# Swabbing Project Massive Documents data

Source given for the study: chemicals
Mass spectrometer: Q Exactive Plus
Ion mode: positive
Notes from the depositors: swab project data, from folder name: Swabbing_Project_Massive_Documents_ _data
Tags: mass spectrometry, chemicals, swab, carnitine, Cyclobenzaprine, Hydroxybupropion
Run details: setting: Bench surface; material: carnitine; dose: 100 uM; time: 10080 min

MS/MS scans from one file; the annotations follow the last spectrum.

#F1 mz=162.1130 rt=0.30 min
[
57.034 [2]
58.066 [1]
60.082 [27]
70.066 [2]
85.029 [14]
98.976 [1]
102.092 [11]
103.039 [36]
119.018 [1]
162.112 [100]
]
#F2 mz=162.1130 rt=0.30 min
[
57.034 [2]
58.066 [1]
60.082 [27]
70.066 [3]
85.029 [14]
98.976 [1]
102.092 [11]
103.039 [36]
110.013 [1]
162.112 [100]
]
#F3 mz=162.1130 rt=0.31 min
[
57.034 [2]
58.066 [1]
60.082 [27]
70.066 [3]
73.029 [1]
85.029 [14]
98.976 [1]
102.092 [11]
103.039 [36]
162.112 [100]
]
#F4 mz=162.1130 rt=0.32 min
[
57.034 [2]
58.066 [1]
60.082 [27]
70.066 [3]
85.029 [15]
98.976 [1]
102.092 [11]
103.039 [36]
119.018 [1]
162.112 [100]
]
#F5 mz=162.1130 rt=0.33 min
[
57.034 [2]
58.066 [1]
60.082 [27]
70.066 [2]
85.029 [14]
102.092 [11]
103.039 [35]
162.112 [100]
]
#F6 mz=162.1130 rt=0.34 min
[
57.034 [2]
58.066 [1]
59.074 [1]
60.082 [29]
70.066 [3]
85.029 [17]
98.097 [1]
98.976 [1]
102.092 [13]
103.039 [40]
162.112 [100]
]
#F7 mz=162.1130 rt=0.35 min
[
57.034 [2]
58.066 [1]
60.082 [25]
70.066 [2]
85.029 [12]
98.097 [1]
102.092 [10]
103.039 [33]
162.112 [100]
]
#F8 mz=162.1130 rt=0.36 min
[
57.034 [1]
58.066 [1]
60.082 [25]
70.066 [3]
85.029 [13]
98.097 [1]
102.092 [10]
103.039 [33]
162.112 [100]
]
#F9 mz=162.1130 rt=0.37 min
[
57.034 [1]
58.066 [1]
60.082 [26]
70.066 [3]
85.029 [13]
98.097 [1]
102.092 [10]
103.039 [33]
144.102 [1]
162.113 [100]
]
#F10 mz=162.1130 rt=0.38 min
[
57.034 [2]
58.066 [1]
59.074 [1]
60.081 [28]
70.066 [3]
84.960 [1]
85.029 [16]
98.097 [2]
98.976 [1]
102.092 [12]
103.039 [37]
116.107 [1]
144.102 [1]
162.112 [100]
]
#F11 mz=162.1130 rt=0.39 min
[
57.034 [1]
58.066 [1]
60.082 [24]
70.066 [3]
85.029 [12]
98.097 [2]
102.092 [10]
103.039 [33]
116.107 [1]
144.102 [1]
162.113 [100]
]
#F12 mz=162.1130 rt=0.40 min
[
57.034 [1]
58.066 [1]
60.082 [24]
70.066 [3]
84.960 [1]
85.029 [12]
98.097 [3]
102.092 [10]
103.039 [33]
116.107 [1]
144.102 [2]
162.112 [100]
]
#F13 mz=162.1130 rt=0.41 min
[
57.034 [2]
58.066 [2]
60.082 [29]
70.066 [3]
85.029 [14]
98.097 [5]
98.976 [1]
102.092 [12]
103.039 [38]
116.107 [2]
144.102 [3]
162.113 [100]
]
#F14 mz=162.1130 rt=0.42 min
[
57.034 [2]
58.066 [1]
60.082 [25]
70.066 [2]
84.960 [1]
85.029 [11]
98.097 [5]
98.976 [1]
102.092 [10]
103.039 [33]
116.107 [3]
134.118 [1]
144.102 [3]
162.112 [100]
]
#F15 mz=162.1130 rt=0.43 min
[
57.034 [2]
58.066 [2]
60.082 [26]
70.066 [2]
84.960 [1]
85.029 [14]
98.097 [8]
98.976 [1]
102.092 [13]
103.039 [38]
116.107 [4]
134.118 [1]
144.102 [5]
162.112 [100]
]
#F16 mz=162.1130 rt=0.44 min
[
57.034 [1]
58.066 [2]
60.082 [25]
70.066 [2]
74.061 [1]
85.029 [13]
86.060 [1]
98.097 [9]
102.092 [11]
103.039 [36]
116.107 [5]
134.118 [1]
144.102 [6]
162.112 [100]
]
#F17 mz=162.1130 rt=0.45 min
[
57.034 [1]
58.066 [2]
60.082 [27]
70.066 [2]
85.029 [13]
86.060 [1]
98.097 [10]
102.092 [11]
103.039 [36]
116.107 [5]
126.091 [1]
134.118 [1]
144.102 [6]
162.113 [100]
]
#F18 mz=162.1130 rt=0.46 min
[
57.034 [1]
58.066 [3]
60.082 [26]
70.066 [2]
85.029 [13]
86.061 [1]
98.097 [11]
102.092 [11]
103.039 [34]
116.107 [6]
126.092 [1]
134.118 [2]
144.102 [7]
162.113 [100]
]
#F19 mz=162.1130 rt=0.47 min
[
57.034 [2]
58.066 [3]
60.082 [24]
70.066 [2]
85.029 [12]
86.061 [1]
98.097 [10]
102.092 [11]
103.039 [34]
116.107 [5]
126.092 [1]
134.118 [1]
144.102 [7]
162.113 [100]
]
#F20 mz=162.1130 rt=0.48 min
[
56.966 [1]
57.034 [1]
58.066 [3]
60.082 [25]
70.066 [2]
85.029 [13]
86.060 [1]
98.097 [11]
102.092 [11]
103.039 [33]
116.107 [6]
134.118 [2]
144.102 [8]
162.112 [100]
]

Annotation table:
F1 (162.1130): Composition C7H16NO3+; not identified further.
Peak assignments: 57.034 C3H5O+; 60.082 C3H10N+; 70.066 C4H8N+; 85.029 C4H5O2+; 102.092 C5H12NO+; 103.039 C4H7O3+; 162.112 C7H16NO3+ (precursor)
F2 (162.1130): Composition C7H16NO3+; not identified further.
Peak assignments: 57.034 C3H5O+; 60.082 C3H10N+; 70.066 C4H8N+; 85.029 C4H5O2+; 102.092 C5H12NO+; 103.039 C4H7O3+; 162.112 C7H16NO3+ (precursor)
F3 (162.1130): Composition C7H16NO3+; not identified further.
Peak assignments: 57.034 C3H5O+; 60.082 C3H10N+; 70.066 C4H8N+; 85.029 C4H5O2+; 102.092 C5H12NO+; 103.039 C4H7O3+; 162.112 C7H16NO3+ (precursor)
F4 (162.1130): Composition C7H16NO3+; not identified further.
Peak assignments: 57.034 C3H5O+; 60.082 C3H10N+; 70.066 C4H8N+; 85.029 C4H5O2+; 102.092 C5H12NO+; 103.039 C4H7O3+; 162.112 C7H16NO3+ (precursor)
F5 (162.1130): Composition C7H16NO3+; not identified further.
Peak assignments: 57.034 C3H5O+; 60.082 C3H10N+; 70.066 C4H8N+; 85.029 C4H5O2+; 102.092 C5H12NO+; 103.039 C4H7O3+; 162.112 C7H16NO3+ (precursor)
F6 (162.1130): Composition C7H16NO3+; not identified further. Class: Organonitrogen compounds.
Peak assignments: 57.034 C3H5O+; 60.082 C3H10N+; 70.066 C4H8N+; 85.029 C4H5O2+; 102.092 C5H12NO+; 103.039 C4H7O3+; 162.112 C7H16NO3+ (precursor)
F7 (162.1130): Composition C7H16NO3+; not identified further.
Peak assignments: 57.034 C3H5O+; 60.082 C3H10N+; 70.066 C4H8N+; 85.029 C4H5O2+; 102.092 C5H12NO+; 103.039 C4H7O3+; 162.112 C7H16NO3+ (precursor)
F8 (162.1130): Composition C7H16NO3+; not identified further.
Peak assignments: 60.082 C3H10N+; 70.066 C4H8N+; 85.029 C4H5O2+; 102.092 C5H12NO+; 103.039 C4H7O3+; 162.112 C7H16NO3+ (precursor)
F9 (162.1130): Composition C7H16NO3+; not identified further.
Peak assignments: 60.082 C3H10N+; 70.066 C4H8N+; 85.029 C4H5O2+; 102.092 C5H12NO+; 103.039 C4H7O3+; 162.113 C7H16NO3+ (precursor)
F10 (162.1130): Composition C7H16NO3+; not identified further.
Peak assignments: 57.034 C3H5O+; 60.081 C3H10N+; 70.066 C4H8N+; 85.029 C4H5O2+; 98.097 C6H12N+; 102.092 C5H12NO+; 103.039 C4H7O3+; 162.112 C7H16NO3+ (precursor)
F11 (162.1130): Composition C7H16NO3+; not identified further.
Peak assignments: 60.082 C3H10N+; 70.066 C4H8N+; 85.029 C4H5O2+; 98.097 C6H12N+; 102.092 C5H12NO+; 103.039 C4H7O3+; 144.102 C7H14NO2+; 162.113 C7H16NO3+ (precursor)
F12 (162.1130): Composition C7H16NO3+; not identified further.
Peak assignments: 60.082 C3H10N+; 70.066 C4H8N+; 85.029 C4H5O2+; 98.097 C6H12N+; 102.092 C5H12NO+; 103.039 C4H7O3+; 144.102 C7H14NO2+; 162.112 C7H16NO3+ (precursor)
F13 (162.1130): Composition C7H16NO3+; not identified further.
Peak assignments: 57.034 C3H5O+; 58.066 C3H8N+; 60.082 C3H10N+; 70.066 C4H8N+; 85.029 C4H5O2+; 98.097 C6H12N+; 102.092 C5H12NO+; 103.039 C4H7O3+; 116.107 C6H14NO+; 144.102 C7H14NO2+; 162.113 C7H16NO3+ (precursor)
F14 (162.1130): Composition C7H16NO3+; not identified further.
Peak assignments: 57.034 C3H5O+; 58.066 C3H8N+; 60.082 C3H10N+; 70.066 C4H8N+; 85.029 C4H5O2+; 98.097 C6H12N+; 102.092 C5H12NO+; 103.039 C4H7O3+; 116.107 C6H14NO+; 144.102 C7H14NO2+; 162.112 C7H16NO3+ (precursor)
F15 (162.1130): Composition C7H16NO3+; not identified further.
Peak assignments: 57.034 C3H5O+; 58.066 C3H8N+; 60.082 C3H10N+; 70.066 C4H8N+; 85.029 C4H5O2+; 98.097 C6H12N+; 102.092 C5H12NO+; 103.039 C4H7O3+; 116.107 C6H14NO+; 144.102 C7H14NO2+; 162.112 C7H16NO3+ (precursor)
F16 (162.1130): Composition C7H16NO3+; not identified further.
Peak assignments: 58.066 C3H8N+; 60.082 C3H10N+; 70.066 C4H8N+; 85.029 C4H5O2+; 98.097 C6H12N+; 102.092 C5H12NO+; 103.039 C4H7O3+; 116.107 C6H14NO+; 144.102 C7H14NO2+; 162.112 C7H16NO3+ (precursor)
F17 (162.1130): Composition C7H16NO3+; not identified further.
Peak assignments: 57.034 C3H5O+; 58.066 C3H8N+; 60.082 C3H10N+; 70.066 C4H8N+; 85.029 C4H5O2+; 98.097 C6H12N+; 102.092 C5H12NO+; 103.039 C4H7O3+; 116.107 C6H14NO+; 134.118 C6H16NO2+; 144.102 C7H14NO2+; 162.113 C7H16NO3+ (precursor)
F18 (162.1130): Composition C7H16NO3+; not identified further.
Peak assignments: 58.066 C3H8N+; 60.082 C3H10N+; 70.066 C4H8N+; 85.029 C4H5O2+; 98.097 C6H12N+; 102.092 C5H12NO+; 103.039 C4H7O3+; 116.107 C6H14NO+; 134.118 C6H16NO2+; 144.102 C7H14NO2+; 162.113 C7H16NO3+ (precursor)
F19 (162.1130): Composition C7H16NO3+; not identified further.
Peak assignments: 57.034 C3H5O+; 58.066 C3H8N+; 60.082 C3H10N+; 70.066 C4H8N+; 85.029 C4H5O2+; 98.097 C6H12N+; 102.092 C5H12NO+; 103.039 C4H7O3+; 116.107 C6H14NO+; 134.118 C6H16NO2+; 144.102 C7H14NO2+; 162.113 C7H16NO3+ (precursor)
F20 (162.1130): Level 3: C7H15NO3 | [M+H]+ | Carnitine or isomer | C[N+](C)(C)CC(O)CC(=O)[O-] Ambiguous: CCCCNC(CO)C(=O)O fits too. Belongs to Organic nitrogen compounds > Organonitrogen compounds.
Peak assignments: 57.034 C3H5O+; 60.082 C3H10N+; 85.029 C4H5O2+; 102.092 C5H12NO+; 103.039 C4H7O3+; 162.112 C7H16NO3+ (precursor)
